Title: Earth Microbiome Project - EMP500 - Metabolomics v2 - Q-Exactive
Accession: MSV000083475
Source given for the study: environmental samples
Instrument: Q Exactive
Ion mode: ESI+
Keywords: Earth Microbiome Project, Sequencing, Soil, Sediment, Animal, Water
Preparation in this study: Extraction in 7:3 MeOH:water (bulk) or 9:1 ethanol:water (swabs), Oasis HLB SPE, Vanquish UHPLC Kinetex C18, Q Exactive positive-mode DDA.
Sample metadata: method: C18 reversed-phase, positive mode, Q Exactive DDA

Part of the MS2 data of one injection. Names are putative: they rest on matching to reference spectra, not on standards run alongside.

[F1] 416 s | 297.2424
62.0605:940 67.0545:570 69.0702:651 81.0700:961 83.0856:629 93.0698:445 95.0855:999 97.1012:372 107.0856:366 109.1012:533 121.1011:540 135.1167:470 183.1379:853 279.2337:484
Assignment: Ion formula C18H33O3+; adduct and structure open.
Peak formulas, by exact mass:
  67.0545 C5H7+
  69.0702 C5H9+
  81.0700 C6H9+
  83.0856 C6H11+
  93.0698 C7H9+
  95.0855 C7H11+
  97.1012 C7H13+
  107.0856 C8H11+
  109.1012 C8H13+
  121.1011 C9H13+
  135.1167 C10H15+
  183.1379 C11H19O2+

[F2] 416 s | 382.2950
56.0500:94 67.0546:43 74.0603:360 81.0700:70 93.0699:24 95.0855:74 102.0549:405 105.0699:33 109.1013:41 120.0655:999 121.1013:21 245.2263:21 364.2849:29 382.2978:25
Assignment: Ion formula C22H40NO4+; adduct and structure open.
Peak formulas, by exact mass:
  56.0500 C3H6N+
  67.0546 C5H7+
  74.0603 C3H8NO+
  81.0700 C6H9+
  95.0855 C7H11+
  102.0549 C4H8NO2+
  109.1013 C8H13+
  120.0655 C4H10NO3+
  382.2978 C22H40NO4+ precursor

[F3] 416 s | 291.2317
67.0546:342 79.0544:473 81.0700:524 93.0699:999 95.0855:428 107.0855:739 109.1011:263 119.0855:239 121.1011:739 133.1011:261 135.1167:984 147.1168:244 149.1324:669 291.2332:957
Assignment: Ion formula C19H31O2+; adduct and structure open. Class: Fatty Acyls.
Peak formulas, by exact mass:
  67.0546 C5H7+
  79.0544 C6H7+
  81.0700 C6H9+
  93.0699 C7H9+
  95.0855 C7H11+
  107.0855 C8H11+
  109.1011 C8H13+
  119.0855 C9H11+
  121.1011 C9H13+
  133.1011 C10H13+
  135.1167 C10H15+
  147.1168 C11H15+
  149.1324 C11H17+
  291.2332 C19H31O2+ precursor

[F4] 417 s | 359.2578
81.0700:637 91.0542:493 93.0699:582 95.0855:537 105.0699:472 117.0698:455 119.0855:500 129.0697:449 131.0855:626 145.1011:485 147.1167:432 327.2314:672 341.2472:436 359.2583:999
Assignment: Ion formula C23H35O3+; adduct and structure open.
Peak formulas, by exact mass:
  81.0700 C6H9+
  91.0542 C7H7+
  93.0699 C7H9+
  95.0855 C7H11+
  105.0699 C8H9+
  117.0698 C9H9+
  119.0855 C9H11+
  129.0697 C10H9+
  131.0855 C10H11+
  145.1011 C11H13+
  147.1167 C11H15+
  327.2314 C22H31O2+
  341.2472 C23H33O2+
  359.2583 C23H35O3+ precursor

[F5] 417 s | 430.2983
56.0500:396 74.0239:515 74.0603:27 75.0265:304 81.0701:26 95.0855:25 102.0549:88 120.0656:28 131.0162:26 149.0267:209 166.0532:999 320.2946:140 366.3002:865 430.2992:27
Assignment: Ion C23H44NO4S+, likely [M+H]+ of C23H43NO4S; structure open. Class: Carboxylic acids and derivatives.
Peak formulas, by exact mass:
  56.0500 C3H6N+
  74.0239 C2H4NO2+
  75.0265 C3H7S+
  102.0549 C4H8NO2+
  149.0267 C5H9O3S+
  166.0532 C5H12NO3S+
  320.2946 C21H38NO+
  366.3002 C22H40NO3+
  430.2992 C23H44NO4S+ precursor

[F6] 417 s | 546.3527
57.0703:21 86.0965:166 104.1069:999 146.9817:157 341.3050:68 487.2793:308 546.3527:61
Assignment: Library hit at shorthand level: LPC 18:0 | C26H54NO7P | [M+Na]+.
Peak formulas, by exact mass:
  86.0965 C5H12N+
  104.1069 C5H14NO+
  146.9817 C2H5NaO4P+
  341.3050 C21H41O3+
  487.2793 C23H45NaO7P+
  546.3527 C26H54NNaO7P+ precursor

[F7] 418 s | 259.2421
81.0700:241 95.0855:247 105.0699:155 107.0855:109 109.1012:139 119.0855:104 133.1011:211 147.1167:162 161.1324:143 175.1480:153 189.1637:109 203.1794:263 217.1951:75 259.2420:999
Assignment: Ion formula C19H31+; adduct and structure open.
Peak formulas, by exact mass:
  81.0700 C6H9+
  95.0855 C7H11+
  105.0699 C8H9+
  107.0855 C8H11+
  109.1012 C8H13+
  119.0855 C9H11+
  133.1011 C10H13+
  147.1167 C11H15+
  161.1324 C12H17+
  175.1480 C13H19+
  189.1637 C14H21+
  203.1794 C15H23+
  217.1951 C16H25+
  259.2420 C19H31+ precursor

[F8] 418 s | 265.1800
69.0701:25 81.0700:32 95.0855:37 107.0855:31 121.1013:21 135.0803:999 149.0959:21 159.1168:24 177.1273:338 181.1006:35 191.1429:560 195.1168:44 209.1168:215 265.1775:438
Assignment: Ion formula C16H25O3+; adduct and structure open.
Peak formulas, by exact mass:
  135.0803 C9H11O+
  177.1273 C12H17O+
  191.1429 C13H19O+
  195.1168 C15H15+
  209.1168 C12H17O3+
  265.1775 C16H25O3+ precursor

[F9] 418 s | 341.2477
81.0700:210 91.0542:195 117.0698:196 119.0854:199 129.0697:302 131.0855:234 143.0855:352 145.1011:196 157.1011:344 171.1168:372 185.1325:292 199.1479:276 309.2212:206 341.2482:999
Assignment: Precursor ion composition C23H33O2+; no structure assigned. Co-elutes with F4, which gives this ion as a fragment: possibly formed in the source.
Peak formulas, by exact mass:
  81.0700 C6H9+
  91.0542 C7H7+
  117.0698 C9H9+
  119.0854 C9H11+
  129.0697 C10H9+
  131.0855 C10H11+
  143.0855 C11H11+
  145.1011 C11H13+
  157.1011 C12H13+
  171.1168 C13H15+
  185.1325 C14H17+
  199.1479 C15H19+
  309.2212 C22H29O+
  341.2482 C23H33O2+ precursor

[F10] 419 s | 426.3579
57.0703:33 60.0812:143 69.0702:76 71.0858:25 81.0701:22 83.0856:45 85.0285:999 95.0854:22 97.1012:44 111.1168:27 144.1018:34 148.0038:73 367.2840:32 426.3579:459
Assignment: Ion formula C25H48NO4+; adduct and structure open.
Peak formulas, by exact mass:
  60.0812 C3H10N+
  69.0702 C5H9+
  83.0856 C6H11+
  85.0285 C4H5O2+
  97.1012 C7H13+
  426.3579 C25H48NO4+ precursor

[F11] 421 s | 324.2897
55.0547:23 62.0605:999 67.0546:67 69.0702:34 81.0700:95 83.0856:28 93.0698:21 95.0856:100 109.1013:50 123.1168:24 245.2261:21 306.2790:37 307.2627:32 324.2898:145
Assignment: Lipid NAE 18:2 (C20H37NO2, [M+H]+); chains and positions are not fixed.
Peak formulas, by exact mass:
  62.0605 C2H8NO+
  67.0546 C5H7+
  81.0700 C6H9+
  95.0856 C7H11+
  109.1013 C8H13+
  324.2898 C20H38NO2+ precursor

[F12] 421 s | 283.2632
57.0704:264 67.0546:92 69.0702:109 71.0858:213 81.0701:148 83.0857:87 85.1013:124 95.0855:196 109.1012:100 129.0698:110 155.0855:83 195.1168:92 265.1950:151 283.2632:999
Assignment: Ion formula C18H35O2+; adduct and structure open.
Possible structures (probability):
  octadecane-2,3-dione, CCCCCCCCCCCCCCCC(=O)C(C)=O as [M+H]+: 0.06
  octadec-4-ene-1,2,3-triol, CCCCCCCCCCCCCC=CC(O)C(O)CO as [M+H-H2O]+: 0.04
  2-oxooctadecanal, CCCCCCCCCCCCCCCCC(=O)C=O as [M+H]+: 0.04
  none of these: 0.86
Peak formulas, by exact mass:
  57.0704 C4H9+
  67.0546 C5H7+
  69.0702 C5H9+
  71.0858 C5H11+
  81.0701 C6H9+
  83.0857 C6H11+
  85.1013 C6H13+
  95.0855 C7H11+
  109.1012 C8H13+
  283.2632 C18H35O2+ precursor

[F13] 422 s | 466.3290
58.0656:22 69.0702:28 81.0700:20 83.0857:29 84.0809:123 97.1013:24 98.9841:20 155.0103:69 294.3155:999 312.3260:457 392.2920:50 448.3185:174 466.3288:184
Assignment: Ion C23H49NO6P+, likely [M+H]+ of C23H48NO6P; structure open. Class: Glycerophospholipids.
Peak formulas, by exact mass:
  84.0809 C5H10N+
  155.0103 C3H8O5P+
  294.3155 C20H40N+
  312.3260 C20H42NO+
  392.2920 C20H43NO4P+
  448.3185 C23H47NO5P+
  466.3288 C23H49NO6P+ precursor

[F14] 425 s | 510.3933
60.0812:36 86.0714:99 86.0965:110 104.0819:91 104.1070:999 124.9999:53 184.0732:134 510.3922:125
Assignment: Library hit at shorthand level: LPC O-18:0 | C26H56NO6P | [M+H]+. Belongs to ether lysophosphatidylcholine.
Peak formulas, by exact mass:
  60.0812 C3H10N+
  86.0965 C5H12N+
  104.1070 C5H14NO+
  124.9999 C2H6O4P+
  184.0732 C5H15NO4P+
  510.3922 C26H57NO6P+ precursor

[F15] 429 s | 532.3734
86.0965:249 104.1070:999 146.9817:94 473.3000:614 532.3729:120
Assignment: Lipid LPC O-18:0 (C26H56NO6P, [M+Na]+), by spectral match. Compound class: ether lysophosphatidylcholine.
Peak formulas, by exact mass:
  86.0965 C5H12N+
  104.1070 C5H14NO+
  146.9817 C2H5NaO4P+
  473.3000 C23H47NaO6P+
  532.3729 C26H56NNaO6P+ precursor

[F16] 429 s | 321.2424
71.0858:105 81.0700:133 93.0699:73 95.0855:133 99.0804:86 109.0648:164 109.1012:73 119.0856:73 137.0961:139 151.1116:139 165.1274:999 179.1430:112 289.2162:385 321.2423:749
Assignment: Ion formula C20H33O3+; adduct and structure open.
Possible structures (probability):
  methyl (E)-9-(3-methyl-5-pentylfuran-2-yl)non-8-enoate, CCCCCc1cc(C)c(C=CCCCCCCC(=O)OC)o1 as [M+H]+: 0.27
  methyl 9-hydroxy-9-(3-methyl-5-pentylfuran-2-yl)nonanoate, CCCCCc1cc(C)c(C(O)CCCCCCCC(=O)OC)o1 as [M+H-H2O]+: 0.06
  none of these: 0.67
Peak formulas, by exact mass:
  71.0858 C5H11+
  81.0700 C6H9+
  93.0699 C7H9+
  95.0855 C7H11+
  99.0804 C6H11O+
  109.0648 C7H9O+
  109.1012 C8H13+
  119.0856 C9H11+
  137.0961 C9H13O+
  151.1116 C10H15O+
  165.1274 C11H17O+
  179.1430 C12H19O+
  289.2162 C19H29O2+
  321.2423 C20H33O3+ precursor

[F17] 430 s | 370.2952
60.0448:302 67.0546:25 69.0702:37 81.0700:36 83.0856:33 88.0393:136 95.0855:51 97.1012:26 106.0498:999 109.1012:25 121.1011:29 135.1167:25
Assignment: Ion formula C21H40NO4+; adduct and structure open. Class: Carboxylic acids and derivatives.
Peak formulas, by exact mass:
  60.0448 C2H6NO+
  88.0393 C3H6NO2+
  95.0855 C7H11+
  106.0498 C3H8NO3+

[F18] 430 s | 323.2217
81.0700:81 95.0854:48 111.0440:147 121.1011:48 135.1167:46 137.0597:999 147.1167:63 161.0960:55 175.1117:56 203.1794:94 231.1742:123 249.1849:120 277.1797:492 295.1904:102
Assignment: Ion C19H31O4+, likely [M+H]+ of C19H30O4; structure open.
Peak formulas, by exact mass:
  81.0700 C6H9+
  95.0854 C7H11+
  111.0440 C6H7O2+
  121.1011 C9H13+
  135.1167 C10H15+
  137.0597 C8H9O2+
  147.1167 C11H15+
  161.0960 C11H13O+
  175.1117 C12H15O+
  203.1794 C15H23+
  231.1742 C16H23O+
  249.1849 C16H25O2+
  277.1797 C17H25O3+
  295.1904 C17H27O4+

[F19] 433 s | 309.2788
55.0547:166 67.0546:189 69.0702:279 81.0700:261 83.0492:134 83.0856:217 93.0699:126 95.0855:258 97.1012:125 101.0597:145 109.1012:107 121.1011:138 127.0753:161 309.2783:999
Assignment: Ion formula C20H37O2+; adduct and structure open. Class: Fatty Acyls.
Peak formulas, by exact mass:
  55.0547 C4H7+
  67.0546 C5H7+
  69.0702 C5H9+
  81.0700 C6H9+
  83.0492 C5H7O+
  83.0856 C6H11+
  93.0699 C7H9+
  95.0855 C7H11+
  97.1012 C7H13+
  101.0597 C5H9O2+
  109.1012 C8H13+
  121.1011 C9H13+
  127.0753 C7H11O2+
  309.2783 C20H37O2+ precursor

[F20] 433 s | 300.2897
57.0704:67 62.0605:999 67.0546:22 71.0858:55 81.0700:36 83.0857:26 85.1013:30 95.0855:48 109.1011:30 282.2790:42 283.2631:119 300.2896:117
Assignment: Level 2: Palmitoylethanolamide | C18H37NO2 | [M+H]+ | CCCCCCCCCCCCCCCC(=O)NCCO Lipid shorthand: NAE 16:0. Chain isomers are possible. Compound class: Organic acids and derivatives / Carboximidic acids and derivatives.
Peak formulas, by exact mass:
  57.0704 C4H9+
  62.0605 C2H8NO+
  67.0546 C5H7+
  71.0858 C5H11+
  81.0700 C6H9+
  83.0857 C6H11+
  85.1013 C6H13+
  95.0855 C7H11+
  109.1011 C8H13+
  282.2790 C18H36NO+
  283.2631 C18H35O2+
  300.2896 C18H38NO2+ precursor

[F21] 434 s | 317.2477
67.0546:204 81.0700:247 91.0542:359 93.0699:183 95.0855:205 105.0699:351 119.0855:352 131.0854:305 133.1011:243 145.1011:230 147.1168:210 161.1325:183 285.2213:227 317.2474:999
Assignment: Ion formula C21H33O2+; adduct and structure open.
Peak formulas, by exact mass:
  67.0546 C5H7+
  81.0700 C6H9+
  91.0542 C7H7+
  93.0699 C7H9+
  95.0855 C7H11+
  105.0699 C8H9+
  119.0855 C9H11+
  131.0854 C10H11+
  133.1011 C10H13+
  145.1011 C11H13+
  147.1168 C11H15+
  161.1325 C12H17+
  285.2213 C20H29O+
  317.2474 C21H33O2+ precursor

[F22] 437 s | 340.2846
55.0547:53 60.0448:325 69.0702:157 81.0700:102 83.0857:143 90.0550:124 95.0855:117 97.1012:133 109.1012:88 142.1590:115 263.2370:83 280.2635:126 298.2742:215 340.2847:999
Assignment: Ion C20H38NO3+, likely [M+H]+ of C20H37NO3; structure open.
Peak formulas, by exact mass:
  55.0547 C4H7+
  60.0448 C2H6NO+
  69.0702 C5H9+
  81.0700 C6H9+
  83.0857 C6H11+
  90.0550 C3H8NO2+
  95.0855 C7H11+
  97.1012 C7H13+
  109.1012 C8H13+
  142.1590 C9H20N+
  263.2370 C18H31O+
  280.2635 C18H34NO+
  298.2742 C18H36NO2+
  340.2847 C20H38NO3+ precursor

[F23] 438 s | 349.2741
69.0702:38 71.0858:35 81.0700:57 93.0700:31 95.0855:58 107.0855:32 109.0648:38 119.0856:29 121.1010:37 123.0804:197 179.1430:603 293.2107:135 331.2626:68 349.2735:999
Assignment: Ion C22H37O3+, likely [M+H]+ of C22H36O3; structure open.
Possible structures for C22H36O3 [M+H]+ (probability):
  12,15-Epoxy-13,14-dimethyleicosa-10,12,14-trienoic acid, CCCCCc1oc(C=CCCCCCCCCC(=O)O)c(C)c1C: 0.38
  none of these: 0.62
Peak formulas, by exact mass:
  69.0702 C5H9+
  71.0858 C5H11+
  81.0700 C6H9+
  93.0700 C7H9+
  95.0855 C7H11+
  107.0855 C8H11+
  109.0648 C7H9O+
  119.0856 C9H11+
  121.1010 C9H13+
  123.0804 C8H11O+
  179.1430 C12H19O+
  293.2107 C18H29O3+
  331.2626 C22H35O2+
  349.2735 C22H37O3+ precursor

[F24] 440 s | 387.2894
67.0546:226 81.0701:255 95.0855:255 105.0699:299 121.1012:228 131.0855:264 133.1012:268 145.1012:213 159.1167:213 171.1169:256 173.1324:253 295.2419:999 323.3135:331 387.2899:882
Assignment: Ion formula C25H39O3+; adduct and structure open.
Peak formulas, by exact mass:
  67.0546 C5H7+
  81.0701 C6H9+
  95.0855 C7H11+
  105.0699 C8H9+
  121.1012 C9H13+
  131.0855 C10H11+
  133.1012 C10H13+
  145.1012 C11H13+
  159.1167 C12H15+
  171.1169 C13H15+
  173.1324 C13H17+
  295.2419 C22H31+
  387.2899 C25H39O3+ precursor

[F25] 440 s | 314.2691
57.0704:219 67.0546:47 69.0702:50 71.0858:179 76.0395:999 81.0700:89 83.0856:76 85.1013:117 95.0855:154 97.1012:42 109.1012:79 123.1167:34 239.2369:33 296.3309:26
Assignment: [M+H]+ of N-palmitoylglycine (C18H35NO3); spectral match. CCCCCCCCCCCCCCCC(=O)NCC(=O)O The spectrum does not place double bonds or branches.
Peak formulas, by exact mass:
  57.0704 C4H9+
  67.0546 C5H7+
  69.0702 C5H9+
  71.0858 C5H11+
  76.0395 C2H6NO2+
  81.0700 C6H9+
  83.0856 C6H11+
  85.1013 C6H13+
  95.0855 C7H11+
  97.1012 C7H13+
  109.1012 C8H13+
  123.1167 C9H15+

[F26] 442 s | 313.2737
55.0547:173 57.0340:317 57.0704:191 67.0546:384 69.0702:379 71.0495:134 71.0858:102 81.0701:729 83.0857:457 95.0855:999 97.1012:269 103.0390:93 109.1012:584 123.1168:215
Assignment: Ion C19H37O3+, likely [M+H]+ of C19H36O3; structure open. Class: Fatty Acyls.
Peak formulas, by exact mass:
  55.0547 C4H7+
  57.0340 C3H5O+
  57.0704 C4H9+
  67.0546 C5H7+
  69.0702 C5H9+
  71.0495 C4H7O+
  71.0858 C5H11+
  81.0701 C6H9+
  83.0857 C6H11+
  95.0855 C7H11+
  97.1012 C7H13+
  103.0390 C4H7O3+
  109.1012 C8H13+
  123.1168 C9H15+

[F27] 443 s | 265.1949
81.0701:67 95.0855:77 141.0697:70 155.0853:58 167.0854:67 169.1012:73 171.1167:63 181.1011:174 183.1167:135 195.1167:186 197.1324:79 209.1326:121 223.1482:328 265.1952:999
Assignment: Ion formula C20H25+; adduct and structure open.
Peak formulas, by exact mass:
  81.0701 C6H9+
  95.0855 C7H11+
  141.0697 C11H9+
  155.0853 C12H11+
  167.0854 C13H11+
  169.1012 C13H13+
  171.1167 C13H15+
  181.1011 C14H13+
  183.1167 C14H15+
  195.1167 C15H15+
  197.1324 C15H17+
  209.1326 C16H17+
  223.1482 C17H19+
  265.1952 C20H25+ precursor

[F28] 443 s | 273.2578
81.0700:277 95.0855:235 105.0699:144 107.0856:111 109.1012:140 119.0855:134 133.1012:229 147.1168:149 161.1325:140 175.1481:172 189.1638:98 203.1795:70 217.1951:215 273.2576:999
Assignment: Ion formula C20H33+; adduct and structure open.
Peak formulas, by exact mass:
  81.0700 C6H9+
  95.0855 C7H11+
  105.0699 C8H9+
  107.0856 C8H11+
  109.1012 C8H13+
  119.0855 C9H11+
  133.1012 C10H13+
  147.1168 C11H15+
  161.1325 C12H17+
  175.1481 C13H19+
  189.1638 C14H21+
  203.1795 C15H23+
  217.1951 C16H25+
  273.2576 C20H33+ precursor

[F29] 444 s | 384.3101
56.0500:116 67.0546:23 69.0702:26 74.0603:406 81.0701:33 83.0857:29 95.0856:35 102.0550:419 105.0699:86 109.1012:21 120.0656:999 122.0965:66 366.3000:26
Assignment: Ion formula C22H42NO4+; adduct and structure open. Class: Carboxylic acids and derivatives.
Peak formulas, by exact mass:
  56.0500 C3H6N+
  74.0603 C3H8NO+
  102.0550 C4H8NO2+
  105.0699 C8H9+
  120.0656 C4H10NO3+
  122.0965 C8H12N+

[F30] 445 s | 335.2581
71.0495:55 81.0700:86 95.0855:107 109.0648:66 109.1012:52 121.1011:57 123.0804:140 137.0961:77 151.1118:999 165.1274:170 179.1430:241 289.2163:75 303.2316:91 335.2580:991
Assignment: Ion C21H35O3+, likely [M+H]+ of C21H34O3; structure open.
Possible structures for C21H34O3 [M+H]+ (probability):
  CCCc1oc(C=CCCCCCCCCC(=O)OC)c(C)c1C (in silico): 0.16
  COC(=O)CC(C)CCC1(C)C2=C(CCC1C)C(C)(C)C(=O)CC2: 0.03
  none of these: 0.81
Peak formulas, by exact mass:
  71.0495 C4H7O+
  81.0700 C6H9+
  95.0855 C7H11+
  109.0648 C7H9O+
  109.1012 C8H13+
  121.1011 C9H13+
  123.0804 C8H11O+
  137.0961 C9H13O+
  151.1118 C10H15O+
  165.1274 C11H17O+
  179.1430 C12H19O+
  289.2163 C19H29O2+
  303.2316 C20H31O2+
  335.2580 C21H35O3+ precursor

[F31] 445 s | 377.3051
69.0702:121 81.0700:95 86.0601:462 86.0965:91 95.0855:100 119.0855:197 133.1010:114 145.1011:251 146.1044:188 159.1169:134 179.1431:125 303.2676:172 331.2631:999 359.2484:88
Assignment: Ion formula C24H41O3+; adduct and structure open.
Peak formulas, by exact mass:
  69.0702 C5H9+
  81.0700 C6H9+
  95.0855 C7H11+
  119.0855 C9H11+
  133.1010 C10H13+
  145.1011 C11H13+
  159.1169 C12H15+
  179.1431 C12H19O+
  303.2676 C21H35O+
  331.2631 C22H35O2+

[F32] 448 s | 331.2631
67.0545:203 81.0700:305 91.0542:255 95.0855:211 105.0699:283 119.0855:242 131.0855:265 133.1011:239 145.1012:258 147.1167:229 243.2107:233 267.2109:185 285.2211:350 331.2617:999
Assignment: Ion formula C22H35O2+; adduct and structure open.
Peak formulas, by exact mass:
  67.0545 C5H7+
  81.0700 C6H9+
  91.0542 C7H7+
  95.0855 C7H11+
  105.0699 C8H9+
  119.0855 C9H11+
  131.0855 C10H11+
  133.1011 C10H13+
  145.1012 C11H13+
  147.1167 C11H15+
  243.2107 C18H27+
  267.2109 C20H27+
  285.2211 C20H29O+
  331.2617 C22H35O2+ precursor

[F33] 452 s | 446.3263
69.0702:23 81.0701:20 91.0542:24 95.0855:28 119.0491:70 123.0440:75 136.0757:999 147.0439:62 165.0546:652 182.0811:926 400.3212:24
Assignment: Ion formula C27H44NO4+; adduct and structure open.
Peak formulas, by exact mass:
  119.0491 C8H7O+
  123.0440 C7H7O2+
  136.0757 C8H10NO+
  147.0439 C9H7O2+
  165.0546 C9H9O3+
  182.0811 C9H12NO3+
